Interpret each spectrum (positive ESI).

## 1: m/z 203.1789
strong (>30%): 203.1796 [C15H23+ (precursor)]
medium (5-30%): 81.0705 [C6H9+] 93.0704 [C7H9+] 95.0860 [C7H11+] 105.0703 [C8H9+ (C7H14 lost)] 107.0859 [C8H11+ (C7H12 lost)] 109.1015 [C8H13+ (C7H10 lost)] 119.0857 [C9H11+ (C6H12 lost)] 121.1014 [C9H13+ (C6H10 lost)] 133.1012 [C10H13+ (C5H10 lost)] 147.1169 [C11H15+ (C4H8 lost)] 161.1325 [C12H17+ (C3H6 lost)] 175.1482 [C13H19+ (C2H4 lost)]
weak (<5%): 67.0550 [C5H7+] 69.0705 [C5H9+] 79.0548 [C6H7+] 91.0546 [C7H7+] 123.1171 [C9H15+ (C6H8 lost)] 135.1169 [C10H15+ (C5H8 lost)] 145.1010 [C11H13+ (C4H10 lost)] 159.1169 [C12H15+ (C3H8 lost)] 185.1326
ID: Ion formula C15H23+; adduct and structure open. Retention 344 s.

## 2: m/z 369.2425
strong (>30%): 173.0964 [C12H13O+] 369.2440 [C24H33O3+ (precursor)]
medium (5-30%): 95.0866 [C7H11+] 145.1012 [C11H13+] 223.1706 [C14H23O2+] 333.1365
ID: Ion formula C24H33O3+; adduct and structure open. Retention 357 s.
Ranked candidates for C24H32O3 [M+H]+: CCC(C)C=CC=CC(=O)OC1C=CC2=CC(=O)C(=C(C)C)CC2(C)C1C 0.18; CC(C)=C(C)c1cccc(C(=O)OC2=CC(=O)C(C)(C)C(C)(C)C2(C)C)c1 0.11; Dendryphiellin E1, C=C(C)C1CC2(C)C(=CC1=O)C=CC(OC(=O)C=CC=CC(C)CC)C2C 0.10; CCOC(=O)C=C1CCC2C3CCc4cc(O)c(CC)cc4C3CCC12C 0.04; other 0.57

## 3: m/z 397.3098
strong (>30%): 397.3099 [C27H41O2+ (precursor)]
medium (5-30%): 81.0705 [C6H9+] 95.0860 [C7H11+] 97.1018 [C7H13+] 105.0703 [C8H9+] 107.0860 [C8H11+] 109.1015 [C8H13+] 119.0858 [C9H11+] 121.1012 [C9H13+] 131.0854 [C10H11+] 133.1012 [C10H13+] 135.1172 [C10H15+] 145.1012 [C11H13+] 147.1169 [C11H15+] 159.1169 [C12H15+] 161.1328 [C12H17+] 173.1323 [C13H17+] 199.1476 [C15H19+] 213.1636 [C16H21+] 227.1790 [C17H23+] 241.1952 [C18H25+] 255.2101
ID: Ion formula C27H41O2+; adduct and structure open. Class: Steroids and steroid derivatives. Retention 348 s.

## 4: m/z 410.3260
strong (>30%): 357.2786 [C24H37O2+ (2 H2O + NH3 lost)]
medium (5-30%): 81.0706 [C6H9+] 95.0862 [C7H11+] 107.0860 [C8H11+] 109.1015 [C8H13+] 119.0858 [C9H11+] 121.1011 [C9H13+] 135.1169 [C10H15+] 147.1170 [C11H15+] 149.0965 149.1328 [C11H17+] 161.1324 [C12H17+] 175.1483 [C13H19+] 181.1217 189.1646 [C14H21+] 195.1364 215.1797 [C16H23+] 221.1529 247.1693 275.2023 339.2692 [C24H35O+ (H9NO3 lost)] 358.2824
ID: C24H40O4, [M+NH4]+: Deoxycholic acid or an isomer (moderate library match). C1(O)CCC2(C)C(CCC3C2CC(O)C2(C)C(C(C)CCC(=O)O)CCC32)C1 The spectrum does not separate it from ChenoDeoxyCholic acid (CC(CCC(=O)O)C1CCC2C3C(O)CC4CC(O)CCC4(C)C3CCC12C). Retention 344 s.

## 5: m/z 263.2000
strong (>30%): 107.0859 [C8H11+] 109.1016 [C8H13+] 121.1014 [C9H13+] 135.1170 [C10H15+] 149.1326 [C11H17+] 263.2007 [C17H27O2+ (precursor)]
medium (5-30%): 55.0551 [C4H7+] 69.0706 [C5H9+] 81.0706 [C6H9+] 83.0861 [C6H11+] 93.0704 [C7H9+] 95.0860 [C7H11+] 119.0859 [C9H11+] 123.1171 [C9H15+] 133.1013 [C10H13+] 147.1168 [C11H15+] 153.0913 [C9H13O2+] 163.1481 [C12H19+] 193.1222 [C12H17O2+ (C5H10 lost)] 203.1795 [C15H23+ (C2H4O2 lost)] 207.1380 [C13H19O2+ (C4H8 lost)] 245.1902 [C17H25O+ (H2O lost)]
ID: Ion formula C17H27O2+; adduct and structure open. Retention 345 s.

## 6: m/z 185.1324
strong (>30%): 185.1326 [C14H17+ (precursor)]
medium (5-30%): 143.0856 [C11H11+ (C3H6 lost)] 157.1013 [C12H13+ (C2H4 lost)] 170.1090 [C13H14+•]
weak (<5%): 55.0550 [C4H7+] 56.9656 84.9602 105.0703 [C8H9+ (C6H8 lost)] 107.0859 [C8H11+ (C6H6 lost)] 119.0855 [C9H11+ (C5H6 lost)] 123.0386 128.0627 129.0701 [C10H9+ (C4H8 lost)] 130.0466 142.0784 143.0541 150.9001 156.0935 [C12H12+•] 162.0082 169.1007 [C13H13+ (CH4 lost)] 170.0775 171.0854
ID: Ion formula C14H17+; adduct and structure open. Retention 346 s.

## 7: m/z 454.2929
strong (>30%): 313.2735 [C19H37O3+]
medium (5-30%): 57.0343 [C3H5O+] 57.0707 [C4H9+] 69.0705 [C5H9+] 71.0862 [C5H11+] 83.0864 [C6H11+] 85.1018 [C6H13+] 95.0860 [C7H11+] 97.1018 [C7H13+] 109.1014 [C8H13+] 314.2764
weak (<5%): 67.0552 81.0705 [C6H9+] 91.0499 97.0628 123.1177 307.2203 343.2603
ID: Lipid: LPE 16:0 (C21H44NO7P, [M+H]+). Branching and the place of the chain on the backbone are not determined. Retention 364 s.

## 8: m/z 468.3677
strong (>30%): 397.3102 [C27H41O2+ (H9NO3 lost)] 415.3206 [C27H43O3+ (2 H2O + NH3 lost)]
medium (5-30%): 145.1013 [C11H13+] 159.1168 [C12H15+] 213.1640 [C16H21+] 227.1791 [C17H23+] 241.1948 [C18H25+] 255.2101 379.3000 [C27H39O+ (H11NO4 lost)] 398.3127
weak (<5%): 81.0704 [C6H9+] 95.0859 [C7H11+] 97.1018 [C7H13+] 107.0862 [C8H11+] 109.1014 [C8H13+] 133.1016 [C10H13+] 147.1170 [C11H15+] 161.1326 [C12H17+] 215.1793 [C16H23+] 253.1958 [C19H25+] 287.2006 416.3263
ID: Level 2: trihydroxycholestanoic acid | C27H46O5 | [M+NH4]+ | CC(CCCC(C)C1CCC2C3C(O)CC4CC(O)CCC4(C)C3CC(O)C12C)C(=O)O. Retention 350 s.

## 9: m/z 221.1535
strong (>30%): 107.0859 [C8H11+] 161.1326 [C12H17+ (C2H4O2 lost)] 203.1432 [C14H19O+ (H2O lost)] 221.1537 [C14H21O2+ (precursor)]
medium (5-30%): 79.0548 [C6H7+] 81.0705 [C6H9+] 85.0656 [C5H9O+] 93.0705 [C7H9+] 95.0860 [C7H11+] 105.0704 [C8H9+] 119.0858 [C9H11+] 121.1015 [C9H13+] 127.0757 [C7H11O2+ (C7H10 lost)] 133.1012 [C10H13+ (C4H8O2 lost)] 147.1172 [C11H15+ (C3H6O2 lost)] 159.1170 [C12H15+ (C2H6O2 lost)] 162.1360 165.0913 [C10H13O2+ (C4H8 lost)] 175.1126 [C12H15O+ (C2H6O lost)] 175.1480 [C13H19+ (CH2O2 lost)] 185.1326 [C14H17+ (2 H2O lost)]
weak (<5%): 147.0801 [C10H11O+ (C4H10O lost)]
ID: Ion formula C14H21O2+; adduct and structure open. Retention 342 s.

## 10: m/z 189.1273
strong (>30%): 189.1275 [C13H17O+ (precursor)]
medium (5-30%): 133.1018 [C10H13+ (C3H4O lost)] 148.0872 174.1045 [C12H14O+•]
weak (<5%): 72.0063 73.1031 95.0862 [C7H11+ (C6H6O lost)] 147.1171 [C11H15+ (C2H2O lost)]
ID: Ion formula C13H17O+; adduct and structure open. Retention 371 s.

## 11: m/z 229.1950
strong (>30%): 229.1950 [C17H25+ (precursor)]
medium (5-30%): 81.0704 [C6H9+] 95.0858 [C7H11+] 105.0700 [C8H9+] 107.0858 [C8H11+] 119.0857 [C9H11+] 121.1016 [C9H13+] 133.1015 [C10H13+ (C7H12 lost)] 135.1171 [C10H15+ (C7H10 lost)] 145.1010 [C11H13+ (C6H12 lost)] 147.1169 [C11H15+ (C6H10 lost)] 149.1323 [C11H17+ (C6H8 lost)] 159.1171 [C12H15+ (C5H10 lost)] 173.1327 [C13H17+ (C4H8 lost)] 187.1481 [C14H19+ (C3H6 lost)]
weak (<5%): 91.0545 [C7H7+] 93.0704 [C7H9+] 109.1015 [C8H13+] 131.0857 [C10H11+ (C7H14 lost)] 148.0872 201.1637 [C15H21+ (C2H4 lost)] 211.1481
ID: Ion formula C17H25+; adduct and structure open. Retention 340 s.

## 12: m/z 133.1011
strong (>30%): 105.0703 [C8H9+ (C2H4 lost)] 133.1013 [C10H13+ (precursor)]
medium (5-30%): 91.0548 [C7H7+ (C3H6 lost)] 131.0858
weak (<5%): 55.0550 79.0550 92.0581 93.0704 106.0735 115.0546 117.0699 118.0780
ID: Ion formula C10H13+; adduct and structure open. Retention 347 s.

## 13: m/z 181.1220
strong (>30%): 121.1014 [C9H13+ (C2H4O2 lost)]
medium (5-30%): 67.0550 [C5H7+] 81.0706 [C6H9+] 93.0704 [C7H9+ (C4H8O2 lost)] 107.0860 [C8H11+ (C3H6O2 lost)] 119.0858 [C9H11+ (C2H6O2 lost)] 135.1169 [C10H15+ (CH2O2 lost)] 145.1012 [C11H13+ (2 H2O lost)] 163.1118 [C11H15O+ (H2O lost)] 181.1223 [C11H17O2+ (precursor)]
weak (<5%): 79.0548 122.1048 140.0682
ID: C11H17O2+; most likely C11H16O2 as [M+H]+. No structure assigned. Retention 346 s.

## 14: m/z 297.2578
strong (>30%): 297.2569 [C22H33+ (precursor)]
medium (5-30%): 81.0705 [C6H9+] 95.0860 [C7H11+] 107.0859 [C8H11+] 109.1016 [C8H13+] 121.1015 [C9H13+] 135.1170 [C10H15+] 149.1326 [C11H17+] 187.1483 [C14H19+] 201.1639 [C15H21+ (C7H12 lost)] 227.1795 [C17H23+ (C5H10 lost)] 241.1951 [C18H25+ (C4H8 lost)]
weak (<5%): 93.0704 [C7H9+] 147.1170 [C11H15+] 159.1169 [C12H15+] 161.1328 [C12H17+] 173.1326 [C13H17+] 175.1482 [C13H19+] 189.1636 [C14H21+] 213.1635 [C16H21+ (C6H12 lost)] 215.1796 [C16H23+ (C6H10 lost)] 279.2106
ID: Ion formula C22H33+; adduct and structure open. Retention 345 s.

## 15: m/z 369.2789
strong (>30%): 369.2789 [C25H37O2+ (precursor)]
medium (5-30%): 81.0705 [C6H9+] 93.0703 [C7H9+] 95.0861 [C7H11+] 97.1016 [C7H13+] 105.0704 [C8H9+] 107.0860 [C8H11+] 109.1017 [C8H13+] 121.1012 [C9H13+] 133.1015 [C10H13+] 145.1014 [C11H13+] 147.1175 [C11H15+] 159.1169 [C12H15+] 161.1326 [C12H17+] 173.1328 [C13H17+] 175.1489 [C13H19+] 187.1484 [C14H19+] 199.1485 [C15H19+] 213.1632 227.1800 [C17H23+] 287.2008 [C19H27O2+ (C6H10 lost)] 299.2010 [C20H27O2+ (C5H10 lost)]
ID: Ion formula C25H37O2+; adduct and structure open. Retention 342 s.

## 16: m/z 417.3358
strong (>30%): 81.0704 [C6H9+] 95.0864 [C7H11+] 107.0859 [C8H11+] 109.1013 [C8H13+] 119.0852 [C9H11+] 133.1019 [C10H13+] 135.1169 [C10H15+] 147.1178 [C11H15+] 159.1184 173.1321 [C13H17+] 199.1469 204.7795 206.2287 381.3151 [C27H41O+ (2 H2O lost)] 391.0069 399.3286
medium (5-30%): 86.0747
ID: Ion formula C27H45O3+; adduct and structure open. Retention 342 s.
Ranked candidates for C27H44O3 [M+H]+: epoxy-7alpha-hydroxycholesterol, CC(CCC1OC1(C)C)C1CCC2C3C(O)C=C4CC(O)CCC4(C)C3CCC12C 0.18; Calcitriol, C=C1C(=CC=C2CCCC3(C)C2CCC3C(C)CCCC(C)(C)O)CC(O)CC1O 0.16; Secalciferol, C=C1CCC(O)CC1=CC=C1CCCC2(C)C1CCC2C(C)CCC(O)C(C)(C)O 0.16; other 0.50

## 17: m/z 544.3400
strong (>30%): 104.1074 [C5H14NO+] 184.0735 [C5H15NO4P+]
medium (5-30%): 86.0969 [C5H12N+] 125.0003 [C2H6O4P+] 326.2266
weak (<5%): 60.0817 87.9364 154.9450 164.1139 280.7774 302.8440 526.3303 [C28H49NO6P+ (H2O lost)]
ID: Level 3: LPC 20:4 | C28H50NO7P | [M+H]+. Double-bond position and branching are not determined. Retention 363 s.

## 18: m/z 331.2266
strong (>30%): 149.0961 [C10H13O+] 153.0909 [C9H13O2+] 165.0911 [C10H13O2+] 175.1116 [C12H15O+] 189.1273 [C13H17O+] 203.1427 [C14H19O+] 285.2213 [C20H29O+ (CH2O2 lost)] 331.2267 [C21H31O3+ (precursor)]
medium (5-30%): 81.0704 [C6H9+] 95.0860 [C7H11+] 119.0859 [C9H11+] 121.1013 [C9H13+] 135.0803 [C9H11O+] 137.1323 [C10H17+] 161.1323 [C12H17+] 163.1117 [C11H15O+] 179.1431 [C12H19O+] 187.1115 [C13H15O+] 201.1277 [C14H17O+] 205.1216 215.1431 [C15H19O+] 313.2165 [C21H29O2+ (H2O lost)]
ID: Ion formula C21H31O3+; adduct and structure open. Retention 366 s.

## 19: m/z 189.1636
strong (>30%): 189.1638 [C14H21+ (precursor)]
medium (5-30%): 81.0705 [C6H9+] 93.0704 [C7H9+ (C7H12 lost)] 95.0860 [C7H11+ (C7H10 lost)] 105.0703 [C8H9+ (C6H12 lost)] 107.0859 [C8H11+ (C6H10 lost)] 109.1015 [C8H13+ (C6H8 lost)] 119.0857 [C9H11+ (C5H10 lost)] 133.1011 [C10H13+ (C4H8 lost)] 147.1170 [C11H15+ (C3H6 lost)] 161.1326 [C12H17+ (C2H4 lost)]
weak (<5%): 67.0549 [C5H7+] 69.0706 [C5H9+] 79.0549 [C6H7+] 91.0548 [C7H7+ (C7H14 lost)] 106.0735 121.1014 [C9H13+ (C5H8 lost)] 134.1044 148.0868 162.0549 171.1175 171.8393
ID: Ion formula C14H21+; adduct and structure open. Retention 340 s.

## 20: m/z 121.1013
strong (>30%): 79.0549 [C6H7+ (C3H6 lost)] 93.0704 [C7H9+ (C2H4 lost)] 121.1014 [C9H13+ (precursor)]
medium (5-30%): 55.0551 [C4H7+ (C5H6 lost)] 67.0550 [C5H7+ (C4H6 lost)] 91.0548 [C7H7+ (C2H6 lost)] 95.0495 105.0704 [C8H9+ (CH4 lost)] 119.0858
weak (<5%): 92.0581 94.0738 102.0916 103.0545 107.0495
ID: Ion formula C9H13+; adduct and structure open. Retention 349 s.

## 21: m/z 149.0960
strong (>30%): 149.0961 [C10H13O+ (precursor)]
medium (5-30%): 93.0703 [C7H9+ (C3H4O lost)] 105.0702 [C8H9+ (C2H4O lost)] 121.1014 [C9H13+ (CO lost)]
weak (<5%): 67.0549 79.0548 [C6H7+ (C4H6O lost)] 81.0704 [C6H9+ (C4H4O lost)] 91.0547 [C7H7+ (C3H6O lost)] 94.0735 95.0496 103.0547 105.0339 [C7H5O+ (C3H8 lost)] 107.0859 [C8H11+ (C2H2O lost)] 119.0856 [C9H11+ (CH2O lost)] 122.1047 123.0806 [C8H11O+ (C2H2 lost)]
ID: C10H13O+; most likely C10H12O as [M+H]+. No structure assigned. Retention 348 s.
Ranked candidates for C10H12O [M+H]+: Mesitaldehyde, Cc1cc(C)c(C=O)c(C)c1 0.09; Cuminaldehyde, CC(C)c1ccc(C=O)cc1 0.03; 2,4,5-trimethylbenzaldehyde, Cc1cc(C)c(C=O)cc1C 0.03; other 0.85

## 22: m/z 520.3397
strong (>30%): 104.1074 [C5H14NO+] 184.0734 [C5H15NO4P+]
medium (5-30%): 60.0816 [C3H10N+] 86.0972 [C5H12N+] 124.9999 [C2H6O4P+] 520.3420 [C26H51NO7P+ (precursor)]
weak (<5%): 70.9472 77.0330 88.9251 242.3035 339.9967
ID: Level 3: LPC 18:2 | C26H50NO7P | [M+H]+. Retention 362 s.

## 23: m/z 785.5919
strong (>30%): 357.2788 [C24H37O2+]
medium (5-30%): 81.0709 [C6H9+] 135.1174 [C10H15+] 147.1173 [C11H15+] 149.1332 [C11H17+] 161.1336 [C12H17+] 175.1491 [C13H19+] 189.1654 195.1381 [C12H19O2+] 215.1801 [C16H23+] 221.1545 [C14H21O2+] 229.1966 243.2113 [C18H27+] 247.1686 321.2592 [C24H33+] 339.2678 358.2814
weak (<5%): 95.0864 [C7H11+] 107.0864 [C8H11+] 109.1021 [C8H13+] 163.1490 [C12H19+] 275.2018 [C18H27O2+]
ID: Ion formula C48H81O8+; adduct and structure open. Retention 342 s.
Ranked candidates for C24H40O4 [2M+H]+: Deoxycholic acid, CC(CCC(=O)O)C1CCC2C3CCC4CC(O)CCC4(C)C3CC(O)C12C 0.30; ChenoDeoxyCholic acid, CC(CCC(=O)O)C1CCC2C3C(O)CC4CC(O)CCC4(C)C3CCC12C 0.19; Hyodeoxycholic acid, CC(CCC(=O)O)C1CCC2C3CC(O)C4CC(O)CCC4(C)C3CCC12C 0.09; 1beta,3alpha-Dihydroxy-5beta-cholan-24-oic Acid, CC(CCC(=O)O)C1CCC2C3CCC4CC(O)CC(O)C4(C)C3CCC12C 0.07; CC(CCC(=O)O)C1CCC2C3CCC4CC(O)CCC4(C)C3C(O)CC12C 0.06; other 0.29

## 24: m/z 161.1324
strong (>30%): 105.0703 [C8H9+ (C4H8 lost)] 119.0858 [C9H11+ (C3H6 lost)] 133.1013 [C10H13+ (C2H4 lost)] 161.1326 [C12H17+ (precursor)]
medium (5-30%): 81.0705 [C6H9+ (C6H8 lost)] 91.0548 [C7H7+ (C5H10 lost)] 93.0704 [C7H9+ (C5H8 lost)]
weak (<5%): 55.0550 [C4H7+] 67.0550 [C5H7+ (C7H10 lost)] 69.0706 [C5H9+ (C7H8 lost)] 79.0549 [C6H7+ (C6H10 lost)] 95.0860 [C7H11+ (C5H6 lost)] 106.0735 107.0859 [C8H11+ (C4H6 lost)] 117.0705 120.0888 131.0861 134.1045 143.0855 159.1170
ID: Ion formula C12H17+; adduct and structure open. Retention 345 s.

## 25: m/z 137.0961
strong (>30%): 109.1015 [C8H13+ (CO lost)] 137.0962 [C9H13O+ (precursor)]
medium (5-30%): 55.9352 67.0550 [C5H7+ (C4H6O lost)] 81.0705 [C6H9+ (C3H4O lost)] 95.0860 [C7H11+ (C2H2O lost)] 119.0856 [C9H11+ (H2O lost)] 122.0733 [C8H10O+•] 128.9508
weak (<5%): 79.0551 [C6H7+ (C3H6O lost)] 83.0494 [C5H7O+ (C4H6 lost)] 88.9690 91.0548 [C7H7+ (C2H6O lost)] 96.0446 106.9790 110.1056 111.9690
ID: Ion formula C9H13O+; adduct and structure open. Retention 367 s.
Ranked candidates for C9H12O [M+H]+: 4-Ethyl-2-methylphenol, CCc1ccc(O)c(C)c1 0.05; 2-Ethyl-6-methylphenol, CCc1cccc(C)c1O 0.04; Cc1ccc(C(C)O)cc1 0.04; 2-Ethyl-4-methylphenol, CCc1cc(C)ccc1O 0.03; other 0.84

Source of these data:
Organism: Rattus norvegicus
Acquired on: Q Exactive
Time: time point 4
Method: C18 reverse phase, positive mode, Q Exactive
Strain: Sprague Dawley
Latitude and longitude as deposited: 42.06 N, 87.67 W
Sleep: ad libitum
Material: feces
Extract: methanol-water methanol-water (1:1)
Treatment: control diet
Title: ONR Primary - Stool and Plasma
Repository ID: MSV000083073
